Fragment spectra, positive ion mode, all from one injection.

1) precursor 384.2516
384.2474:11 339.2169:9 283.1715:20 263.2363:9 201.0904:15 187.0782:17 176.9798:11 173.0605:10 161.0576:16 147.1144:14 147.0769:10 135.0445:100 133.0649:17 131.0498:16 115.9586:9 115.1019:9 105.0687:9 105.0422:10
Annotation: Composition C24H34NO3+; not identified further. Likely class: Benzodioxoles. Observed at 10.9 min.
Peaks: 105.0687 = C8H9+; 131.0498 = C9H7O+; 133.0649 = C9H9O+; 135.0445 = C8H7O2+; 161.0576 = C10H9O2+; 173.0605 = C11H9O2+; 201.0904 = C13H13O2+; 263.2363 = C18H31O+; 384.2474 = precursor

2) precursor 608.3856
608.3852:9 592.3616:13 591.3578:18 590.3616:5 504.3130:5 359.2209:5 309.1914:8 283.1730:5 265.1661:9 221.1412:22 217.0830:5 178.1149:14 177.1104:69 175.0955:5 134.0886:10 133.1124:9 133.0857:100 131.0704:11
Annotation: Composition C26H58NO14+; not identified further. Likely class: Organooxygen compounds. Observed at 4.1 min.
Peaks: 131.0704 = C6H11O3+; 133.0857 = C6H13O3+; 175.0955 = C8H15O4+; 217.0830 = C13H13O3+; 283.1730 = C12H27O7+; 309.1914 = C14H29O7+; 504.3130 = C25H46NO9+; 591.3578 = C26H55O14+ loss of NH3; 608.3852 = precursor

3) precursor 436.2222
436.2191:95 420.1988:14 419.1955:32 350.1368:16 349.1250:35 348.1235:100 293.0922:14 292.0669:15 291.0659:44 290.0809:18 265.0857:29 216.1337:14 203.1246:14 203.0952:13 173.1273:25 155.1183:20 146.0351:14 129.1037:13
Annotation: C25H30N3O4+; most likely C25H29N3O4 as [M+H]+. No structure assigned. Observed at 4.0 min.
Possible structures for C25H29N3O4 [M+H]+ (probability): Cadabicine, O=C1C=Cc2ccc(O)c(c2)Oc2ccc(cc2)C=CC(=O)NCCCNCCCCN1: 0.28; O=C1C=Cc2ccc(cc2)Oc2cc(ccc2O)C=CC(=O)NCCCNCCCCN1 (in silico): 0.08; not listed: 0.64
Peaks: 146.0351 = C7H4N3O+; 155.1183 = C8H15N2O+; 173.1273 = C8H17N2O2+; 216.1337 = C9H18N3O3+; 265.0857 = C17H13O3+; 290.0809 = C18H12NO3+; 291.0659 = C18H11O4+; 348.1235 = C21H18NO4+ loss of C4H12N2; 350.1368 = C21H20NO4+ loss of C4H10N2; 419.1955 = C25H27N2O4+ loss of NH3; 436.2191 = precursor

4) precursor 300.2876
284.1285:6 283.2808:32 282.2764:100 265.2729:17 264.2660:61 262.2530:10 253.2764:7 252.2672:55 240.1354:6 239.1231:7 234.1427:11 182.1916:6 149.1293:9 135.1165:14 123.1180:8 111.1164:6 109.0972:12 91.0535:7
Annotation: [M+H]+ of C18H37NO2. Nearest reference: SPB 18:1;O2; the fit is partial. The places of the oxygens and of any double bond are not determined. (sphingoid base). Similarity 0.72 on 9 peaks. Observed at 8.4 min.
Peaks: 135.1165 = C10H15+; 252.2672 = C17H34N+ loss of CH4O2; 264.2660 = C18H34N+ loss of 2 H2O; 282.2764 = C18H36NO+ loss of H2O

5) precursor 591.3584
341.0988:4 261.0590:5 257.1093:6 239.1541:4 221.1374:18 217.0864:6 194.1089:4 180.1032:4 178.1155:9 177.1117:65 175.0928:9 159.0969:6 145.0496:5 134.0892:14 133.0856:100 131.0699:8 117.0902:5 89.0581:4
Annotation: Composition C26H55O14+; not identified further. Possibly an in-source product of scan 2. Observed at 4.0 min.
Peaks: 117.0902 = C6H13O2+; 131.0699 = C6H11O3+; 133.0856 = C6H13O3+; 145.0496 = C6H9O4+; 217.0864 = C13H13O3+; 221.1374 = C10H21O5+; 261.0590 = C10H13O8+

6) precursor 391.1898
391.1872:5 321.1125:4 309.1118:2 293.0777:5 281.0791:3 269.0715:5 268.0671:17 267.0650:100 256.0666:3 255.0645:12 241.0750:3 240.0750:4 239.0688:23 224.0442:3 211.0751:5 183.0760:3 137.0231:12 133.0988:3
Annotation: C25H27O4+; most likely C25H26O4 as [M+H]+. No structure assigned. Observed at 9.3 min.
Possible structures for C25H26O4 [M+H]+ (probability): CC(C)=CCCC(C)=CCc1cc(-c2coc3cc(O)ccc3c2=O)ccc1O: 0.27; CC(C)=CCCC(C)=CCc1c(O)ccc2c(=O)c(-c3ccc(O)cc3)coc12: 0.12; not listed: 0.61
Peaks: 137.0231 = C7H5O3+; 211.0751 = C14H11O2+; 239.0688 = C15H11O3+; 255.0645 = C15H11O4+; 267.0650 = C16H11O4+; 293.0777 = C18H13O4+ loss of C7H14; 321.1125 = C20H17O4+ loss of C5H10; 391.1872 = precursor

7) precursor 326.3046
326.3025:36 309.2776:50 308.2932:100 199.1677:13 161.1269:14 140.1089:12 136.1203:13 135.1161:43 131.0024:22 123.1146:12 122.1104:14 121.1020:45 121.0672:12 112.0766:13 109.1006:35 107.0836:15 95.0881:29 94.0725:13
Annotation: Composition C20H40NO2+; not identified further. Observed at 11.0 min.
Peaks: 107.0836 = C8H11+; 109.1006 = C8H13+; 112.0766 = C6H10NO+; 121.1020 = C9H13+; 135.1161 = C10H15+; 199.1677 = C12H23O2+; 308.2932 = C20H38NO+ loss of H2O; 309.2776 = C20H37O2+ loss of NH3; 326.3025 = precursor

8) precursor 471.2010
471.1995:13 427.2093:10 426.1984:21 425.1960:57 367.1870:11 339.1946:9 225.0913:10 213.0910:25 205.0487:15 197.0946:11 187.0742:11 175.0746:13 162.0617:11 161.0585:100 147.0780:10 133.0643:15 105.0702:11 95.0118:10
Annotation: C26H30O8, [M+H]+: Limonin or an isomer (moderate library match). C1(=O)CC2OC(C)(C)C3CC(=O)C4(C)C(CCC5(C)C(c6ccoc6)OC(=O)C6OC654)C23CO1. Observed at 3.9 min.
Peaks: 95.0118 = C5H3O2+; 105.0702 = C8H9+; 133.0643 = C9H9O+; 161.0585 = C10H9O2+; 175.0746 = C11H11O2+; 187.0742 = C12H11O2+; 197.0946 = C14H13O+; 205.0487 = C11H9O4+; 213.0910 = C14H13O2+; 339.1946 = C22H27O3+; 367.1870 = C23H27O4+; 425.1960 = C25H29O6+ loss of CH2O2; 427.2093 = C25H31O6+ loss of CO2; 471.1995 = precursor

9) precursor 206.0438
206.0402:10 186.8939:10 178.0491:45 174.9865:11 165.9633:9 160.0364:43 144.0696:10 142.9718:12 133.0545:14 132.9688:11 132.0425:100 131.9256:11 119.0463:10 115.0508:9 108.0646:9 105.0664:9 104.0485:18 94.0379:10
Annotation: Composition C10H8NO4+; not identified further. Observed at 1.4 min.
Possible structures for C10H7NO4 [M+H]+ (probability): xanthurenic acid, O=C(O)c1cc(O)c2cccc(O)c2n1: 0.11; not listed: 0.89
Peaks: 104.0485 = C7H6N+; 132.0425 = C8H6NO+ loss of C2H2O3; 178.0491 = C9H8NO3+ loss of CO

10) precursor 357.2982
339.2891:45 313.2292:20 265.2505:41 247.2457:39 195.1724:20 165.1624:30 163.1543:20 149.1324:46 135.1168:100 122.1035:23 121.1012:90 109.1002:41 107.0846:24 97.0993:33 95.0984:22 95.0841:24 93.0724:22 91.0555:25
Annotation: Composition C21H41O4+; not identified further. Observed at 11.6 min.
Peaks: 95.0841 = C7H11+; 97.0993 = C7H13+; 107.0846 = C8H11+; 109.1002 = C8H13+; 121.1012 = C9H13+; 135.1168 = C10H15+; 149.1324 = C11H17+; 165.1624 = C12H21+; 195.1724 = C13H23O+; 265.2505 = C18H33O+ loss of C3H8O3; 339.2891 = C21H39O3+ loss of H2O

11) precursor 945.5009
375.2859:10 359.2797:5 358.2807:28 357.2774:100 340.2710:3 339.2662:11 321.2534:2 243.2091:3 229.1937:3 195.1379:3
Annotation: Composition C48H81O14S2+; not identified further. Likely class: Steroids and steroid derivatives. Observed at 7.2 min.
Possible structures for C24H40O7S [2M+H]+ (probability): Ursodeoxycholic acid 3-sulfate, CC(CCC(=O)O)C1CCC2C3C(O)CC4CC(OS(=O)(=O)O)CCC4(C)C3CCC12C: 0.13; CC(CCC(=O)O)C1CCC2C3CCC4CC(OS(=O)(=O)O)CCC4(C)C3CC(O)C12C: 0.12; deoxycholic acid 12-sulfate, CC(CCC(=O)O)C1CCC2C3CCC4CC(O)CCC4(C)C3CC(OS(=O)(=O)O)C12C: 0.06; Chenodeoxycholic acid sulfate, CC(CCC(=O)O)C1CCC2C3C(OS(=O)(=O)O)CC4CC(O)CCC4(C)C3CCC12C: 0.04; not listed: 0.65
Peaks: 339.2662 = C24H35O+; 375.2859 = C24H39O3+

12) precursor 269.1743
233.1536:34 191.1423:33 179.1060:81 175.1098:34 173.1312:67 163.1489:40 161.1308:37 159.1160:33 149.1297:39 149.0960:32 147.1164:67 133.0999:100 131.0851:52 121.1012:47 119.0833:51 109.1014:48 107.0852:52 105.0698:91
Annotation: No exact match. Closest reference: Verrucarol, CC1=CC2OC3CC(O)C(C)(C2(CO)CC1)C31CO1 ([M+H]+ 267.1591), shifted by +2.0157 (+H2). 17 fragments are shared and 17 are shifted. Likely C15H24O4, observed as [M+H]+. Treat the relationship as a lead only. Observed at 2.9 min.
Peaks: 105.0698 = C8H9+; 107.0852 = C8H11+; 109.1014 = C8H13+; 121.1012 = C9H13+; 131.0851 = C10H11+; 133.0999 = C10H13+; 147.1164 = C11H15+; 149.0960 = C10H13O+; 159.1160 = C12H15+; 161.1308 = C12H17+; 163.1489 = C12H19+; 173.1312 = C13H17+ loss of C2H8O4; 175.1098 = C12H15O+ loss of C3H10O3; 191.1423 = C13H19O+ loss of C2H6O3; 233.1536 = C15H21O2+ loss of 2 H2O

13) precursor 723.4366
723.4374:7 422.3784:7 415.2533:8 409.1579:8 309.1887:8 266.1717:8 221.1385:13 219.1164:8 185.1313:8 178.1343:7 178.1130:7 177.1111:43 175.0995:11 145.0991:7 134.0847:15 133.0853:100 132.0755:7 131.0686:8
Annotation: HO-PEG16-OH, OCCOCCOCCOCCOCCOCCOCCOCCOCCOCCOCCOCCOCCOCCOCCOCCO; C32H66O17, [M+H]+. No standard was run. Likely class: Organooxygen compounds. Observed at 4.4 min.
Possible structures for C32H66O17 [M+H]+ (probability): HO-PEG16-OH, OCCOCCOCCOCCOCCOCCOCCOCCOCCOCCOCCOCCOCCOCCOCCOCCO: 0.97; not listed: 0.03
Peaks: 131.0686 = C6H11O3+; 133.0853 = C6H13O3+ (*CCOCCOCCO); 145.0991 = C11H13+; 185.1313 = C14H17+; 219.1164 = C17H15+; 221.1385 = C10H21O5+ (*CCOCCOCCOCCOCCO); 309.1887 = C14H29O7+ (*CCOCCOCCOCCOCCOCCOCCO); 415.2533 = C18H39O10+ (*OCCOCCOCCOCCOCCOCCOCCOCCOCCO); 723.4374 = precursor

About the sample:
Organisms in the study include: Homo sapiens, Rattus norvegicus
Mass spectrometer: maXis
Preparation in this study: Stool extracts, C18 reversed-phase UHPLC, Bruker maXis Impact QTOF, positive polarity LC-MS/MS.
Material: stool
Method: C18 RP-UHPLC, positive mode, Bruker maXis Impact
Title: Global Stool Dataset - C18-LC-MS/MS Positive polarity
Keywords: Stool
Accession: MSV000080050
